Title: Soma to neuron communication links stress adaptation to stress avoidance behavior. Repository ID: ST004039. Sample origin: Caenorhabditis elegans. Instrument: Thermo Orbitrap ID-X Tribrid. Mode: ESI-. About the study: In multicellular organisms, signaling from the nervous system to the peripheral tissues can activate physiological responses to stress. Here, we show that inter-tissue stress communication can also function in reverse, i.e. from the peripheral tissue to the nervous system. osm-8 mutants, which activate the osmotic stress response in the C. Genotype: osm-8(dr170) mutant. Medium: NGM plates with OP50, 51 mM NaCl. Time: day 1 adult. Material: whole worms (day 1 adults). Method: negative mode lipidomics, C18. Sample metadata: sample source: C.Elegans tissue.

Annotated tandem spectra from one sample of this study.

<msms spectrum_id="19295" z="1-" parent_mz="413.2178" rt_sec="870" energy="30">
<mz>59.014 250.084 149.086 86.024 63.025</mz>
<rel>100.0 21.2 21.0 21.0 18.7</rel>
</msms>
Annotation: Ion formula C21H33O8-; adduct and structure open.
Peaks:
59.014: C2H3O2-

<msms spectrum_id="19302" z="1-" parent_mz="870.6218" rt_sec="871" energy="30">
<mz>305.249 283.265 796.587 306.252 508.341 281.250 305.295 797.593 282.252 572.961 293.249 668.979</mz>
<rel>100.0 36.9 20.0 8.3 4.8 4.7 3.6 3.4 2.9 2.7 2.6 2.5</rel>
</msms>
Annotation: Fragments are those of a phosphatidylcholine. Mass fits PC 18:0_20:3, C46H86NO8P, as [M+CH3COO]-.
Peaks:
796.587: C45H83NO8P-
508.341: C25H51NO7P-
305.249: C20H33O2-
283.265: C18H35O2-

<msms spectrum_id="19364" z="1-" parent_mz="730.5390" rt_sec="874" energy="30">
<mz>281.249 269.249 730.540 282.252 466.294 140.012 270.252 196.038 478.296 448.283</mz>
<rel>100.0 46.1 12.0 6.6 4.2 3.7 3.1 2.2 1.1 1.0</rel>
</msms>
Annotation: Level 3: PE 17:0_18:1 | C40H78NO8P | [M-H]-.
Peaks:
730.540: precursor
466.294: C22H45NO7P-
281.249: C18H33O2-
269.249: C17H33O2-

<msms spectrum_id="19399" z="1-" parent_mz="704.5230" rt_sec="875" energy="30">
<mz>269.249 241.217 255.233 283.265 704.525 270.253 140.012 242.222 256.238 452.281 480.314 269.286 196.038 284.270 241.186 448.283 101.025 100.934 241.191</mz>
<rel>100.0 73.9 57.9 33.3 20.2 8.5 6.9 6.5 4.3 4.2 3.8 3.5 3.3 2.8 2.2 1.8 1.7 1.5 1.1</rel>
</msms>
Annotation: [M-H]- of PE 33:0, C38H76NO8P (rule-based lipid annotation).
Peaks:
704.525: precursor
283.265: C18H35O2-
269.249: C17H33O2-
255.233: C16H31O2-
241.217: C15H29O2-
140.012: C2H7NO4P-

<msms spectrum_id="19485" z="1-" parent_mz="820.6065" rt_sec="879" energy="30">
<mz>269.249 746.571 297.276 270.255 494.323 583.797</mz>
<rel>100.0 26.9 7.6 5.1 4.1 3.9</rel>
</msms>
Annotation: Level 3: PC 17:0_17:0 | C42H84NO8P | [M+CH3COO]-.
Peaks:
746.571: C41H81NO8P-
269.249: C17H33O2-

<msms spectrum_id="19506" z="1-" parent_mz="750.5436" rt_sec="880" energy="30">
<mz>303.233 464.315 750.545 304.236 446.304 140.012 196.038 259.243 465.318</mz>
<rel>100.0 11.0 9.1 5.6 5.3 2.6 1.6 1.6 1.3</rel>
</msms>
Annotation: Ion C43H77NO7P-, likely [M-H]- of C43H78NO7P; structure open.
Peaks:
750.545: precursor
464.315: C23H47NO6P-
446.304: C23H45NO5P-
303.233: C20H31O2-

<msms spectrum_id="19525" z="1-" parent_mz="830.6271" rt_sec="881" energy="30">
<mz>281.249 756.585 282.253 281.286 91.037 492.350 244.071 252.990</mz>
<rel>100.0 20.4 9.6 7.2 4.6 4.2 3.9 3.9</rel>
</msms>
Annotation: Ion formula C46H89NO9P-; adduct and structure open.
Peaks:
281.286: C19H37O-
281.249: C18H33O2-

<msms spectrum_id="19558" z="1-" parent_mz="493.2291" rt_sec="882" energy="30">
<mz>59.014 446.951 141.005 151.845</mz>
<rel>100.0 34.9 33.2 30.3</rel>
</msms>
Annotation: Ion formula C22H37O12-; adduct and structure open. Another ion of the same compound would help confirm this.
Peaks:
141.005: C2H5O7-
59.014: C2H3O2-

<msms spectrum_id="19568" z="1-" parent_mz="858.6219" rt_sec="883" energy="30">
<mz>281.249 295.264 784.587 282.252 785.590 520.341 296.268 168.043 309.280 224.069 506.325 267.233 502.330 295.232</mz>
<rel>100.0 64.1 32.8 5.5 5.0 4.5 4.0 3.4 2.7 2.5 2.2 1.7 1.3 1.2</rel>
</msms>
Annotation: Lipid: PC 18:1_19:1 (C45H86NO8P, [M+CH3COO]-). Chain lengths come from the fragments; sn-positions and double-bond positions are open.
Peaks:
784.587: C44H83NO8P-
520.341: C26H51NO7P-
295.264: C19H35O2-
281.249: C18H33O2-

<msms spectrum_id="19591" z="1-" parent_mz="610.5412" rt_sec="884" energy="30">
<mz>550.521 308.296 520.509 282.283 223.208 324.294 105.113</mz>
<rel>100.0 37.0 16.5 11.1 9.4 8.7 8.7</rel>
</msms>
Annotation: Ion C37H72NO5-, likely [M+CH3COO]- of C35H69NO3; structure open.
Peaks:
550.521: C35H68NO3-
520.509: C34H66NO2-
308.296: C20H38NO-

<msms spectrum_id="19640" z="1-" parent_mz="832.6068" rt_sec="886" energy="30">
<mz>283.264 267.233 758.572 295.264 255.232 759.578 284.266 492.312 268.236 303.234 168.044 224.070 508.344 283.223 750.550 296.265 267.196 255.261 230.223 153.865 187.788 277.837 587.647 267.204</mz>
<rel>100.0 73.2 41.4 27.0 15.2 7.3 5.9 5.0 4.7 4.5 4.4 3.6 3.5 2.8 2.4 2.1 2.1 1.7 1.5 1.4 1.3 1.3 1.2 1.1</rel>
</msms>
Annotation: [M+CH3COO]- of PC 17:1_18:0, C43H84NO8P (rule-based lipid annotation).
Peaks:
758.572: C42H81NO8P-
295.264: C19H35O2-
283.264: C18H35O2-
267.233: C17H31O2-
255.232: C16H31O2-
168.044: C4H11NO4P-

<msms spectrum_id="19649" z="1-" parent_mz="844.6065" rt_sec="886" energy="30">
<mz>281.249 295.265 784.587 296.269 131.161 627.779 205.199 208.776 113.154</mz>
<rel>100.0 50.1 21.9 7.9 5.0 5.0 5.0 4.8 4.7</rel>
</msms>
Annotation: phosphatidylcholine; PC 18:1_19:1; C45H86NO8P; [M+HCOO]-. Double-bond positions are not determined.
Peaks:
784.587: C44H83NO8P-
295.265: C19H35O2-
281.249: C18H33O2-

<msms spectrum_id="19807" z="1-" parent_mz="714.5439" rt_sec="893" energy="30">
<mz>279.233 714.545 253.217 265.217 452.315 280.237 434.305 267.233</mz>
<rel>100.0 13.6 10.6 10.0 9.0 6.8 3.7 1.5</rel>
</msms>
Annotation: Ion C40H77NO7P-, likely [M-H]- of C40H78NO7P; structure open.
Peaks:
714.545: precursor
452.315: C22H47NO6P-
279.233: C18H31O2-
265.217: C17H29O2-
253.217: C16H29O2-

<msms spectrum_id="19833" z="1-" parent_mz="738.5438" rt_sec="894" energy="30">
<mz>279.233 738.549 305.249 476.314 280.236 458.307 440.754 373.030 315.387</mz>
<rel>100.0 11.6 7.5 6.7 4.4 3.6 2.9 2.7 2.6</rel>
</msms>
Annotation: Ion formula probably C42H77NO7P-.
Peaks:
738.549: precursor
476.314: C24H47NO6P-
305.249: C20H33O2-
279.233: C18H31O2-

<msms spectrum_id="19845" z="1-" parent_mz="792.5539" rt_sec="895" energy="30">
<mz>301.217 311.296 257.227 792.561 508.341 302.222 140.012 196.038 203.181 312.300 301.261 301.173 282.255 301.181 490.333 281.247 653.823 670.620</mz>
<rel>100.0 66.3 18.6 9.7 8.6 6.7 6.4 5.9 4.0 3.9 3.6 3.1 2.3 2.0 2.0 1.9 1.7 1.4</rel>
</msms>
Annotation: phosphatidylethanolamine; PE 20:0_20:5; C45H80NO8P; [M-H]-. Chain lengths come from the fragments; sn-positions and double-bond positions are open.
Peaks:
792.561: precursor
508.341: C25H51NO7P-
311.296: C20H39O2-
301.217: C20H29O2-
257.227: C19H29-
196.038: C5H11NO5P-
140.012: C2H7NO4P-

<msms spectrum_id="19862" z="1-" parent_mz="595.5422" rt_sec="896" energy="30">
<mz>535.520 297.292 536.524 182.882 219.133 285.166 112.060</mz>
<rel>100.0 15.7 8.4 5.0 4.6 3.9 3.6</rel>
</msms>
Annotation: Ion C36H71N2O4-, likely [M+CH3COO]- of C34H68N2O2; structure open.
Peaks:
535.520: C34H67N2O2-
297.292: C18H37N2O-
Structure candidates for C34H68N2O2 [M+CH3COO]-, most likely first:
N-[2-(hexadecanoylamino)ethyl]hexadecanamide, CCCCCCCCCCCCCCCC(=O)NCCNC(=O)CCCCCCCCCCCCCCC (18%)
N-[1-(hexadecanoylamino)ethyl]hexadecanamide, CCCCCCCCCCCCCCCC(=O)NC(C)NC(=O)CCCCCCCCCCCCCCC (5%)
something else (77%)

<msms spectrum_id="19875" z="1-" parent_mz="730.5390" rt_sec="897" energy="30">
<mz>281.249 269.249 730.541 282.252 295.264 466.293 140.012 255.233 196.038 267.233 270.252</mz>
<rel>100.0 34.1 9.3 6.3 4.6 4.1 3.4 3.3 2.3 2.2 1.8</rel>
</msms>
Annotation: Lipid: PE 17:0_18:1 (C40H78NO8P, [M-H]-).
Peaks:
730.541: precursor
466.293: C22H45NO7P-
295.264: C19H35O2-
281.249: C18H33O2-
269.249: C17H33O2-

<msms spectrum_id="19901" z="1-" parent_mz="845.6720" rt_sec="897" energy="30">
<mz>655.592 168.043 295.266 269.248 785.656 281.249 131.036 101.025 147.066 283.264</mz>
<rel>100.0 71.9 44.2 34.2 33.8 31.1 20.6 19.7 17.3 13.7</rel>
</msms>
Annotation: Level 3: SM 41:1;O2 | C46H93N2O6P | [M+HCOO]-.
Peaks:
785.656: C45H90N2O6P-
655.592: C39H80N2O3P-
283.264: C18H35O2-
281.249: C18H33O2-
269.248: C17H33O2-
168.043: C4H11NO4P-
147.066: C6H11O4-
131.036: C5H7O4-
101.025: C4H5O3-

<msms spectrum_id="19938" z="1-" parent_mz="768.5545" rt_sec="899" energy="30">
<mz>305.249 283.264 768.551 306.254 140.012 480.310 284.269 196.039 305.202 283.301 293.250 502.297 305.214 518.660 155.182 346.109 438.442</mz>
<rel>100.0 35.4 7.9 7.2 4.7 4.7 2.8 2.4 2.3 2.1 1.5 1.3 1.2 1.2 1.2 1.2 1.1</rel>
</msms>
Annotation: Lipid: PE 18:0_20:3 (C43H80NO8P, [M-H]-).
Peaks:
768.551: precursor
480.310: C23H47NO7P-
305.249: C20H33O2-
283.264: C18H35O2-
140.012: C2H7NO4P-

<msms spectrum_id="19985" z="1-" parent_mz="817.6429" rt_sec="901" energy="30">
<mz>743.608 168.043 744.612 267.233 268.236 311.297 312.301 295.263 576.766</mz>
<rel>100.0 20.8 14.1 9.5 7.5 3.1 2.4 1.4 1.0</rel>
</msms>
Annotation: [M+CH3COO]- of SM 38:1;O2, C43H87N2O6P.
Peaks:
743.608: C42H84N2O6P-
267.233: C17H31O2-
168.043: C4H11NO4P-

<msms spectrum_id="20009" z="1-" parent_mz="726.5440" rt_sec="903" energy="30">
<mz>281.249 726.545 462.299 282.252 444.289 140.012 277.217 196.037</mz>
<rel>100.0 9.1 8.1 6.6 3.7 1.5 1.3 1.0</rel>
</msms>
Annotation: [M-H]- of PE O-36:3, C41H78NO7P.
Peaks:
726.545: precursor
462.299: C23H45NO6P-
281.249: C18H33O2-

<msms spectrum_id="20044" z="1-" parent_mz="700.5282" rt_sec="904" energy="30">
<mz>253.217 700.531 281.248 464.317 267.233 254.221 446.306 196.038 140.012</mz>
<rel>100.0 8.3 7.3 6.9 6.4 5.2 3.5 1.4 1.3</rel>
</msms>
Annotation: Ion C39H75NO7P-, likely [M-H]- of C39H76NO7P; structure open.
Peaks:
700.531: precursor
281.248: C18H33O2-
267.233: C17H31O2-
253.217: C16H29O2-
